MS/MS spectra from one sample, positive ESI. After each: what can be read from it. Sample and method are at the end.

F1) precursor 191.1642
{"data": [[57.0703,20,"C4H9+ (loss of C6H14O3)"],[59.0496,100,"C3H7O+ (loss of C7H16O2)"],[60.0531,5],[86.9927,3],[100.0244,5],[105.9632,5],[110.0090,8],[128.0194,44],[129.0205,5],[146.0304,2],[146.0966,3]]}
Assignment: Likely formula C10H22O3 ([M+H]+, ion C10H23O3+). RT = 216 s.
Candidates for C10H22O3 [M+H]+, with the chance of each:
  1-(1-butoxypropan-2-yloxy)propan-2-ol, CCCCOCC(C)OCC(C)O 0.27
  2-(2-butoxypropoxy)propan-1-ol, CCCCOC(C)COC(C)CO 0.05
  3-(3-butoxypropoxy)propan-1-ol, CCCCOCCCOCCCO (in silico) 0.03
  1-(2-butoxypropoxy)propan-2-ol, CCCCOC(C)COCC(C)O 0.03
  none of these 0.62

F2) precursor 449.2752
{"data": [[69.0703,3],[70.0654,4],[72.0810,5,"C4H10N+"],[84.0809,2],[86.0965,100,"C5H12N+"],[87.0999,4],[120.0810,64,"C8H10N+"],[121.0844,7],[127.0867,3],[129.1025,3],[132.1022,4],[136.0760,3],[143.1184,5,"C7H15N2O+"],[144.0812,3],[159.0916,5,"C10H11N2+"],[160.0952,3],[166.0861,2],[170.0596,3],[171.1128,3],[177.1025,5,"C10H13N2O+"],[187.0870,2],[188.0697,3],[189.1233,5,"C8H17N2O3+"],[205.0975,7,"C11H13N2O2+"],[233.1648,43,"C14H21N2O+"],[234.1684,7],[258.1598,7,"C15H20N3O+ (loss of C8H17NO4)"],[261.1602,15,"C15H21N2O2+ (loss of C8H16N2O3)"],[279.1703,5,"C15H23N2O3+ (loss of C8H14N2O2)"],[318.1816,3],[336.1923,6,"C17H26N3O4+ (loss of C6H11NO)"],[337.1950,2]]}
Assignment: Likely formula C23H36N4O5 ([M+H]+, ion C23H37N4O5+). RT = 191 s

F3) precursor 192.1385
{"data": [[58.0656,3],[72.0445,2],[83.0602,2],[98.9849,2],[100.0244,5],[100.0756,6,"C5H10NO+ (loss of C7H8)"],[107.0856,2],[107.9599,3],[109.0651,2],[110.0088,8],[119.0493,100,"C8H7O+ (loss of C4H11N)"],[120.0527,14],[128.0195,46],[129.0203,4],[130.0170,4],[135.0441,6],[135.1170,8,"C10H15+ (loss of C2H3NO)"],[146.0301,6],[149.0596,3],[152.0706,2],[192.1385,73,"precursor"]]}
Assignment: Composition C12H18NO+; not identified further. RT = 237 s

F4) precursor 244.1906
{"data": [[55.0547,4],[57.0703,3],[67.0545,3],[69.0703,4],[71.0858,2],[79.0544,2],[81.0700,13,"C6H9+ (loss of C7H17NO3)"],[83.0856,9,"C6H11+ (loss of C7H15NO3)"],[86.0965,9,"C5H12N+ (loss of C8H14O3)"],[93.0699,5,"C7H9+ (loss of C6H17NO3)"],[95.0855,9,"C7H11+ (loss of C6H15NO3)"],[97.0648,3],[97.1012,8,"C7H13+ (loss of C6H13NO3)"],[100.0757,3],[107.0855,8,"C8H11+ (loss of C5H15NO3)"],[110.0966,3],[121.1014,8,"C9H13+ (loss of C4H13NO3)"],[124.1124,3],[125.0964,2],[138.1281,2],[163.1481,17,"C12H19+ (loss of CH7NO3)"],[164.1516,2],[173.1323,5,"C13H17+ (loss of H9NO3)"],[180.1748,32,"C12H22N+ (loss of CH2O2 + H2O)"],[181.1587,7,"C12H21O+ (loss of CH5NO2)"],[181.1780,4],[190.1595,2],[198.1853,5,"C12H24NO+ (loss of CH2O2)"],[208.1698,12,"C13H22NO+ (loss of 2 H2O)"],[209.1727,2],[226.1801,100,"C13H24NO2+ (loss of H2O)"],[226.2166,2],[227.1836,16]]}
Assignment: Likely formula C13H25NO3 ([M+H]+, ion C13H26NO3+). RT = 228 s.
Candidates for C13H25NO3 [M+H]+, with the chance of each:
  13-amino-13-oxotridecanoic acid, NC(=O)CCCCCCCCCCCC(=O)O (in silico) 0.21
  none of these 0.79

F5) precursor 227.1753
{"data": [[72.0447,3],[72.0811,2],[86.0965,100,"C5H12N+ (loss of C7H11NO2)"],[87.0998,5],[90.9767,6],[98.0965,3],[114.0915,13,"C6H12NO+ (loss of C6H11NO)"],[154.1591,15,"C10H20N+ (loss of C2H3NO2)"],[182.1543,33,"C11H20NO+ (loss of CH3NO)"],[183.1575,4],[199.1809,13,"C11H23N2O+ (loss of CO)"],[227.1754,64,"precursor"]]}
Assignment: Composition C12H23N2O2+; not identified further. RT = 193 s

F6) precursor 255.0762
{"data": [[77.0365,6],[99.0438,7],[108.0811,8],[128.9536,7],[163.0755,8],[163.8308,6],[186.9121,15],[227.0815,100,"C13H11N2O2+ (loss of CO)"],[255.0763,79,"precursor"]]}
Assignment: Likely formula C14H10N2O3 ([M+H]+, ion C14H11N2O3+). RT = 232 s.
Candidates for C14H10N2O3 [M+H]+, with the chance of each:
  9H-Pyrido(3,4-b)indole-3-carboxylic acid, 1-acetyl-, CC(=O)c1nc(C(=O)O)cc2c1[nH]c1ccccc12 0.28
  5-methyl-4-oxo-1H-1,10-phenanthroline-2-carboxylic acid, Cc1cc2cccnc2c2[nH]c(C(=O)O)cc(=O)c12 0.04
  none of these 0.68

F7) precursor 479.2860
{"data": [[60.9668,2],[70.0655,13,"C4H8N+"],[72.0811,6,"C4H10N+"],[80.9914,2],[84.0808,7,"C5H10N+"],[86.0965,100,"C5H12N+"],[87.0998,4],[99.0592,3],[117.9656,3],[120.0809,40,"C8H10N+"],[121.0847,3],[129.1027,5,"C6H13N2O+"],[130.0655,4,"C9H8N+"],[136.0762,6,"C8H10NO+"],[144.0458,3],[144.0811,11,"C10H10N+"],[156.0809,9,"C11H10N+"],[159.0916,9,"C10H11N2+"],[166.0867,4,"C9H12NO2+"],[173.1287,19,"C8H17N2O2+"],[183.0923,5,"C12H11N2+"],[199.1816,4],[201.1237,9,"C9H17N2O3+"],[207.1135,6,"C11H15N2O2+"],[235.1069,5],[245.1857,5,"C12H25N2O3+"],[253.1525,5],[267.1679,4],[269.1421,3],[279.1703,11,"C15H23N2O3+"],[296.1963,3],[301.1541,8,"C17H21N2O3+ (loss of C7H18N2O3)"],[316.1668,3],[342.1818,4],[359.1357,5],[366.2366,8]]}
Assignment: Likely formula C24H38N4O6 ([M+H]+, ion C24H39N4O6+). Class: Polypeptides. RT = 188 s

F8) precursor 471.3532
{"data": [[57.0532,3],[62.9462,3],[70.0654,5,"C4H8N+"],[72.0810,7,"C4H10N+"],[75.0322,3],[84.0809,6,"C5H10N+"],[86.0965,100,"C5H12N+"],[94.0013,3],[99.9425,4],[99.9578,4],[120.0810,12,"C8H10N+"],[159.1246,5,"C6H15N4O+"],[199.1807,26,"C11H23N2O+"],[227.1758,23,"C12H23N2O2+"],[240.7274,5],[245.1857,17,"C12H25N2O3+"],[306.7740,4],[314.0828,4],[325.0789,4]]}
Assignment: Likely formula C24H46N4O5 ([M+H]+, ion C24H47N4O5+). RT = 195 s

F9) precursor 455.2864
{"data": [[70.0655,16,"C4H8N+"],[72.0811,46,"C4H10N+"],[84.0448,5,"C4H6NO+"],[86.0965,100,"C5H12N+"],[87.0998,5],[91.8893,5],[96.0411,5],[104.9060,5],[118.0865,6,"C5H12NO2+"],[129.1022,8,"C6H13N2O+"],[136.0763,7,"C8H10NO+"],[189.9786,5],[198.1776,5],[277.7017,5]]}
Assignment: Composition C22H39N4O6+; not identified further. RT = 196 s

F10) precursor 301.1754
{"data": [[72.0810,21,"C4H10N+"],[86.0965,100,"C5H12N+"],[87.0999,4],[91.8891,3],[104.8910,3],[124.0424,3],[128.1011,3],[132.1022,44,"C6H14NO2+ (loss of C8H11NO3)"],[142.0865,25,"C7H12NO2+ (loss of C7H13NO3)"],[143.0899,4],[148.1069,3],[164.9301,4],[186.9120,4]]}
Assignment: Likely formula C14H24N2O5 ([M+H]+, ion C14H25N2O5+). RT = 201 s.
Candidates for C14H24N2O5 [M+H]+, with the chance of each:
  CC(=O)C(=O)NC(C(=O)NC(CC(C)C)C(=O)O)C(C)C (in silico) 0.08
  CC(C)CC(NC(=O)C(CC(C)C)NC(=O)C=O)C(=O)O 0.04
  none of these 0.88

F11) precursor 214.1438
{"data": [[69.0701,3],[70.0654,6,"C4H8N+ (loss of C7H12O3)"],[72.0811,4],[72.0928,3],[75.8953,2],[81.0700,5,"C6H9+ (loss of C5H11NO3)"],[84.0810,3],[84.9596,3],[86.0964,15,"C5H12N+ (loss of C6H8O3)"],[87.8996,3],[88.0756,10,"C4H10NO+ (loss of C7H10O2)"],[95.0856,4],[96.9408,3],[97.0648,12,"C6H9O+ (loss of C5H11NO2)"],[100.1120,6,"C6H14N+ (loss of C5H6O3)"],[105.0758,2],[108.0808,3],[109.1011,4],[115.0758,3],[121.1011,4],[123.0807,7,"C8H11O+ (loss of C3H9NO2)"],[124.9287,2],[126.1279,35,"C8H16N+ (loss of C3H4O3)"],[127.1675,3],[150.1277,10,"C10H16N+ (loss of CH2O2 + H2O)"],[153.0689,3],[154.1226,3],[168.1383,100,"C10H18NO+ (loss of CH2O2)"],[169.1416,11],[172.1332,28,"C9H18NO2+ (loss of C2H2O)"],[172.9770,3],[201.0536,3],[208.0772,3],[214.1438,65,"precursor"]]}
Assignment: Likely formula C11H19NO3 ([M+H]+, ion C11H20NO3+). Class: Carboxylic acids and derivatives. RT = 212 s.
Candidates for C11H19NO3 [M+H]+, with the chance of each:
  4-methyl-2-[[(Z)-4-oxopent-2-en-2-yl]amino]pentanoic acid, CC(=O)C=C(C)NC(CC(C)C)C(=O)O 0.30
  CCC(C)C(NC(C)=CC(C)=O)C(=O)O (in silico) 0.03
  none of these 0.67

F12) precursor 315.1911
{"data": [[59.8967,3],[69.0701,9,"C5H9+"],[77.9714,4],[86.0965,100,"C5H12N+"],[87.0442,5,"C4H7O2+"],[87.0998,7],[128.1074,5,"C7H14NO+ (loss of C8H13NO4)"],[132.0163,4],[132.1022,59,"C6H14NO2+ (loss of C9H13NO3)"],[133.1058,5],[139.9898,4],[156.1020,27,"C8H14NO2+ (loss of C7H13NO3)"],[286.2861,4],[301.2874,5],[308.3804,4]]}
Assignment: Likely formula C15H26N2O5 ([M+H]+, ion C15H27N2O5+). RT = 219 s

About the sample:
Organism: Clostridium ramosum
Instrument: Q Exactive
Preparation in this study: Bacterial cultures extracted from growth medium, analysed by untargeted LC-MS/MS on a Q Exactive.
Sample metadata: material: bacterial culture; time: 0 h; treatment: no bile acids (control); strain: Thomasclavelia ramosa AO31
Data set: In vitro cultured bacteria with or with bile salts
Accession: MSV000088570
